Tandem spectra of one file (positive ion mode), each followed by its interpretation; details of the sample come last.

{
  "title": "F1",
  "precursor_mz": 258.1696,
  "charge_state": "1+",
  "peakList": [[60.081,13,"C3H10N+"],[85.028,100,"C4H5O2+"],[91.063,13],[104.107,13,"C5H14NO+"],[199.096,18,"C10H15O4+ (loss of C3H9N)"],[208.877,7],[258.169,56,"C13H24NO4+ (precursor)"]]
}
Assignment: [M+H]+ of CAR 6:1, C13H23NO4 (rule-based lipid annotation). The chain is known only by its carbons and double bonds. Elutes at 3.8 min.

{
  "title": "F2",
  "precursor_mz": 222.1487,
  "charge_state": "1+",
  "peakList": [[58.065,29,"C3H8N+"],[93.057,20,"C6H7N+•"],[106.065,18,"C7H8N+"],[119.049,27,"C8H7O+"],[135.044,16,"C8H7O2+ (loss of C5H13N)"],[163.039,12],[176.143,25,"C12H18N+ (loss of CH2O2)"],[178.123,16,"C11H16NO+ (loss of C2H4O)"],[204.138,98,"C13H18NO+ (loss of H2O)"],[222.148,100,"C13H20NO2+ (precursor)"]]
}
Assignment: The ion is C13H20NO2+. (p = 1.00). Elutes at 3.8 min.

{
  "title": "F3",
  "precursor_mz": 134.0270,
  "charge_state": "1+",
  "peakList": [[58.995,6,"C2H3S+ (loss of C2H5NO2)"],[79.054,3],[86.990,5,"C3H3OS+ (loss of CH5NO)"],[88.021,100,"C3H6NS+ (loss of CH2O2)"],[105.000,5,"C3H5O2S+ (loss of CH3N)"],[106.065,10],[134.027,17,"C4H8NO2S+ (precursor)"]]
}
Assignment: [M+H]+ of Thiazolidine-4-carboxylic acid (C4H7NO2S); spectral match. O=C(O)C1CSCN1. Elutes at 3.8 min.

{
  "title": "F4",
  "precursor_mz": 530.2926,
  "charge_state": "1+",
  "peakList": [[70.029,28,"C3H4NO+"],[70.065,46,"C4H8N+"],[86.096,83,"C5H12N+"],[87.055,100,"C3H7N2O+"],[88.039,15,"C3H6NO2+"],[127.050,31,"C5H7N2O2+"],[155.045,16,"C6H7N2O3+"],[172.072,41,"C6H10N3O3+"],[286.114,66,"C10H16N5O5+"],[399.198,34,"C16H27N6O6+"]]
}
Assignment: Ion C22H40N7O8+, likely [M+H]+ of C22H39N7O8; structure open. (p = 0.97). Elutes at 4.0 min.

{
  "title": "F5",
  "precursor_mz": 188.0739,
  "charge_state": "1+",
  "peakList": [[57.070,23,"C4H9+"],[58.995,50,"C2H3S+"],[84.081,90,"C5H10N+"],[86.006,19,"C3H4NS+"],[86.990,26,"C3H3OS+"],[100.021,7,"C4H6NS+ (loss of C4H8O2)"],[101.060,5,"C5H9O2+ (loss of C3H5NS)"],[105.000,20,"C3H5O2S+ (loss of C5H9N)"],[142.068,56,"C7H12NS+ (loss of CH2O2)"],[188.074,100,"C8H14NO2S+ (precursor)"]]
}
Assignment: Ion C8H14NO2S+, likely [M+H]+ of C8H13NO2S; structure open. Likely class: Carboxylic acids and derivatives. (p = 0.91). Elutes at 3.8 min.
Candidates for C8H13NO2S [M+H]+, with the chance of each: 2-butan-2-yl-4,5-dihydro-1,3-thiazole-4-carboxylic acid, CCC(C)C1=NC(C(=O)O)CS1 34%; CCCCC1=NC(C(=O)O)CS1 (in silico) 11%; not listed 55%

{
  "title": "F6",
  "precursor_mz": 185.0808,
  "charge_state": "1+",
  "peakList": [[55.018,18,"C3H3O+"],[79.054,43,"C6H7+"],[85.028,56,"C4H5O2+"],[93.070,41,"C7H9+ (loss of C2H4O4)"],[107.049,28,"C7H7O+ (loss of C2H6O3)"],[116.972,34],[117.980,38],[121.065,100,"C8H9O+ (loss of CH2O2 + H2O)"],[139.075,16,"C8H11O2+ (loss of CH2O2)"],[149.060,32,"C9H9O2+ (loss of 2 H2O)"]]
}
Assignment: The ion is C9H13O4+. (p = 0.98). Elutes at 3.7 min.

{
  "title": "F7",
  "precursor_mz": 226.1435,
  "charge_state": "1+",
  "peakList": [[67.054,24,"C5H7+"],[69.070,13,"C5H9+"],[76.039,35,"C2H6NO2+"],[81.070,26,"C6H9+"],[109.101,100,"C8H13+"],[123.117,29,"C9H15+"],[151.112,9,"C10H15O+ (loss of C2H5NO2)"],[158.081,7,"C7H12NO3+ (loss of C5H8)"],[180.138,12,"C11H18NO+ (loss of CH2O2)"],[226.143,24,"C12H20NO3+ (precursor)"]]
}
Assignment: The ion is C12H20NO3+. Likely class: Carboxylic acids and derivatives. (p = 1.00). Elutes at 3.9 min.

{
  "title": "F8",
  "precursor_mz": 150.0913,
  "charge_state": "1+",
  "peakList": [[67.054,4,"C5H7+ (loss of C4H5NO)"],[91.066,2],[94.065,16,"C6H8N+ (loss of C3H4O)"],[95.085,7,"C7H11+ (loss of C2HNO)"],[105.070,23,"C8H9+ (loss of CH3NO)"],[108.081,12,"C7H10N+ (loss of C2H2O)"],[122.097,5,"C8H12N+ (loss of CO)"],[123.080,36,"C8H11O+ (loss of HCN)"],[132.081,12,"C9H10N+ (loss of H2O)"],[150.091,100,"C9H12NO+ (precursor)"]]
}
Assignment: The ion is C9H12NO+. (p = 1.00). Elutes at 3.8 min.

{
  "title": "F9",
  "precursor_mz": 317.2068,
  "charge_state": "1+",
  "peakList": [[84.081,100,"C5H10N+"],[97.101,5,"C7H13+"],[129.102,3],[130.086,6,"C6H12NO2+"],[147.112,3],[254.174,11,"C14H24NO3+ (loss of CH5NO2)"],[317.206,31,"C15H29N2O5+ (precursor)"]]
}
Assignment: Ion C15H29N2O5+, likely [M+H]+ of C15H28N2O5; structure open. Likely class: Carboxylic acids and derivatives. (p = 0.99). Elutes at 3.7 min.
Candidates for C15H28N2O5 [M+H]+, with the chance of each: 9-[[(5S)-5-amino-5-carboxypentyl]amino]-9-oxononanoic acid, NC(CCCCNC(=O)CCCCCCCC(=O)O)C(=O)O 34%; 9-[[(1S)-5-amino-1-carboxypentyl]amino]-9-oxononanoic acid, NCCCCC(NC(=O)CCCCCCCC(=O)O)C(=O)O (in silico) 13%; not listed 53%

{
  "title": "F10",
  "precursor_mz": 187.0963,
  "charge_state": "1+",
  "peakList": [[79.054,24,"C6H7+"],[81.070,36,"C6H9+"],[95.085,70,"C7H11+ (loss of C2H4O4)"],[101.060,9,"C5H9O2+ (loss of C4H6O2)"],[105.070,16,"C8H9+ (loss of CH6O4)"],[111.044,10,"C6H7O2+ (loss of C3H8O2)"],[123.080,100,"C8H11O+ (loss of CH2O2 + H2O)"],[141.091,15,"C8H13O2+ (loss of CH2O2)"],[151.075,18,"C9H11O2+ (loss of 2 H2O)"],[187.096,14,"C9H15O4+ (precursor)"]]
}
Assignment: The ion is C9H15O4+. (p = 1.00). Elutes at 3.9 min.

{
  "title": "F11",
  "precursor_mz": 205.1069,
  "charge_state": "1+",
  "peakList": [[55.054,46,"C4H7+"],[83.049,34,"C5H7O+"],[101.060,100,"C5H9O2+"],[111.044,67,"C6H7O2+ (loss of C3H10O3)"],[123.080,29,"C8H11O+ (loss of CH6O4)"],[124.084,30],[129.055,47,"C6H9O3+ (loss of C3H8O2)"],[170.089,24],[187.096,57,"C9H15O4+ (loss of H2O)"],[188.100,31]]
}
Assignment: Ion C9H17O5+, likely [M+H]+ of C9H16O5; structure open. (p = 0.99). Elutes at 3.8 min.

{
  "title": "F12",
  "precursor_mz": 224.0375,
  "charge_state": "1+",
  "peakList": [[58.065,20],[60.081,12],[79.054,29,"C6H7+"],[93.070,100,"C7H9+"],[95.049,13,"C6H7O+"],[113.963,10,"C3NO2S+"],[121.065,30,"C8H9O+"],[148.021,20,"C8H6NS+ (loss of C2H4O3)"],[165.055,53,"C9H9O3+ (loss of CHNS)"],[224.037,79,"C10H10NO3S+ (precursor)"]]
}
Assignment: Best formula C10H9NO3S as [M+H]+; not identified further. Elutes at 4.1 min.

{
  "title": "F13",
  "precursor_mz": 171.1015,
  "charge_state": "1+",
  "peakList": [[57.034,100,"C3H5O+"],[69.070,8,"C5H9+"],[72.044,23],[79.054,45,"C6H7+ (loss of C3H8O3)"],[89.071,18],[97.065,31,"C6H9O+ (loss of C3H6O2)"],[107.085,54,"C8H11+ (loss of CH2O2 + H2O)"],[125.096,32,"C8H13O+ (loss of CH2O2)"],[135.080,10,"C9H11O+ (loss of 2 H2O)"],[153.091,56,"C9H13O2+ (loss of H2O)"]]
}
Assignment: The ion is C9H15O3+. (p = 1.00). Elutes at 3.7 min.

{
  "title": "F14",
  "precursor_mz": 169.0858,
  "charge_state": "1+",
  "peakList": [[67.054,16,"C5H7+"],[79.054,30,"C6H7+ (loss of C3H6O3)"],[81.070,23,"C6H9+ (loss of C3H4O3)"],[95.085,84,"C7H11+ (loss of C2H2O3)"],[97.065,7,"C6H9O+ (loss of C3H4O2)"],[105.070,17,"C8H9+ (loss of CH2O2 + H2O)"],[123.080,100,"C8H11O+ (loss of CH2O2)"],[125.060,11,"C7H9O2+ (loss of C2H4O)"],[151.075,20,"C9H11O2+ (loss of H2O)"],[169.086,12,"C9H13O3+ (precursor)"]]
}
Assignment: The ion is C9H13O3+. (p = 1.00). Elutes at 3.9 min.

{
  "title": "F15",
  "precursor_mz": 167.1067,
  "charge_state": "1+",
  "peakList": [[57.034,25,"C3H5O+"],[79.054,40,"C6H7+ (loss of C4H8O2)"],[84.960,76],[93.070,43,"C7H9+ (loss of C3H6O2)"],[95.049,13,"C6H7O+ (loss of C4H8O)"],[105.070,21,"C8H9+ (loss of C2H6O2)"],[107.086,100,"C8H11+ (loss of C2H4O2)"],[121.101,31,"C9H13+ (loss of CH2O2)"],[149.096,49,"C10H13O+ (loss of H2O)"],[167.106,13,"C10H15O2+ (precursor)"]]
}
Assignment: The ion is C10H15O2+. (p = 1.00). Elutes at 4.1 min.

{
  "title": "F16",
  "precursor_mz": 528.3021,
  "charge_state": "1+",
  "peakList": [[60.045,5,"C2H6NO+"],[70.065,100,"C4H8N+"],[86.096,26,"C5H12N+"],[134.081,5,"C5H12NO3+"],[157.097,19,"C7H13N2O2+"],[185.092,9,"C8H13N2O3+"],[231.134,55,"C10H19N2O4+"],[298.177,4],[344.217,5,"C16H30N3O5+"],[528.302,8,"C24H42N5O8+ (precursor)"]]
}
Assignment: Ion C24H42N5O8+, likely [M+H]+ of C24H41N5O8; structure open. (p = 0.99). Elutes at 4.0 min.

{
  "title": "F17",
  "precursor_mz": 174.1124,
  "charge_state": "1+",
  "peakList": [[86.096,100,"C5H12N+ (loss of C3H4O3)"],[103.123,4],[128.107,14,"C7H14NO+ (loss of CH2O2)"],[129.102,28],[132.102,17,"C6H14NO2+ (loss of C2H2O)"]]
}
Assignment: Ion C8H16NO3+, likely [M+H]+ of C8H15NO3; structure open. Likely class: Carboxylic acids and derivatives. (p = 1.00). Elutes at 4.1 min.
Candidates for C8H15NO3 [M+H]+, with the chance of each: N-acetyl-l-leucine, CC(=O)NC(CC(C)C)C(=O)O 46%; N-Acetyl-allo-isoleucine, CCC(C)C(NC(C)=O)C(=O)O 9%; N-acetyl-d-norleucine, CCCCC(NC(C)=O)C(=O)O 5%; not listed 40%

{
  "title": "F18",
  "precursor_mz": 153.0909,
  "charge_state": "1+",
  "peakList": [[57.034,5,"C3H5O+ (loss of C6H8O)"],[93.070,100,"C7H9+ (loss of C2H4O2)"],[95.049,5,"C6H7O+ (loss of C3H6O)"],[107.085,4,"C8H11+ (loss of CH2O2)"],[111.080,41,"C7H11O+ (loss of C2H2O)"],[135.080,9,"C9H11O+ (loss of H2O)"],[153.091,40,"C9H13O2+ (precursor)"]]
}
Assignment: The ion is C9H13O2+. (p = 1.00). Elutes at 4.0 min.

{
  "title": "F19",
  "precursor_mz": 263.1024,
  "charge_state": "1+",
  "peakList": [[116.071,29,"C5H10NO2+"],[120.081,39,"C8H10N+"],[130.065,46,"C9H8N+"],[132.044,15,"C8H6NO+"],[157.076,100,"C10H9N2+"],[158.060,49,"C10H8NO+"],[175.086,60,"C10H11N2O+ (loss of C3H4O3)"],[203.082,22,"C11H11N2O2+ (loss of C2H4O2)"],[217.096,10,"C12H13N2O2+ (loss of CH2O2)"],[221.092,15,"C11H13N2O3+ (loss of C2H2O)"]]
}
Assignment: Ion C13H15N2O4+, likely [M+H]+ of C13H14N2O4; structure open. (p = 0.98). Elutes at 3.7 min.
Candidates for C13H14N2O4 [M+H]+, with the chance of each: CC(=O)N1C(C(=O)O)CC2(O)c3ccccc3NC12 40%; 2-acetamido-3-(2-oxo-1,3-dihydroindol-3-yl)propanoic acid, CC(=O)NC(CC1C(=O)Nc2ccccc21)C(=O)O 16%; not listed 44%

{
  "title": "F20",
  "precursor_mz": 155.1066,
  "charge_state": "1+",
  "peakList": [[67.054,37,"C5H7+ (loss of C4H8O2)"],[72.937,53],[81.070,29,"C6H9+ (loss of C3H6O2)"],[95.085,100,"C7H11+ (loss of C2H4O2)"],[109.101,35,"C8H13+ (loss of CH2O2)"],[111.044,34,"C6H7O2+ (loss of C3H8)"],[113.964,40],[114.091,27],[115.039,78],[131.974,40]]
}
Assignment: The ion is C9H15O2+. (p = 1.00). Elutes at 3.6 min.
Candidates for C9H14O2 [M+H]+, with the chance of each: Octahydrocoumarin, trans-(-)-, O=C1CCC2CCCCC2O1 11%; 5-pentyl-3H-furan-2-one, CCCCCC1=CCC(=O)O1 9%; 3-butyl-5-methylideneoxolan-2-one, C=C1CC(CCCC)C(=O)O1 4%; not listed 76%

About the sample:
Sample origin: Mus musculus
Instrument: Q Exactive
Preparation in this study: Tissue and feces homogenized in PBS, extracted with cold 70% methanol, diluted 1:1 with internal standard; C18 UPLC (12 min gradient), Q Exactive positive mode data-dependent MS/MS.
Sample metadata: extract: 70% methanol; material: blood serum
Title: BAAT knockout mouse metabolome
Keywords: Mouse, bile acid, BAAT
Repository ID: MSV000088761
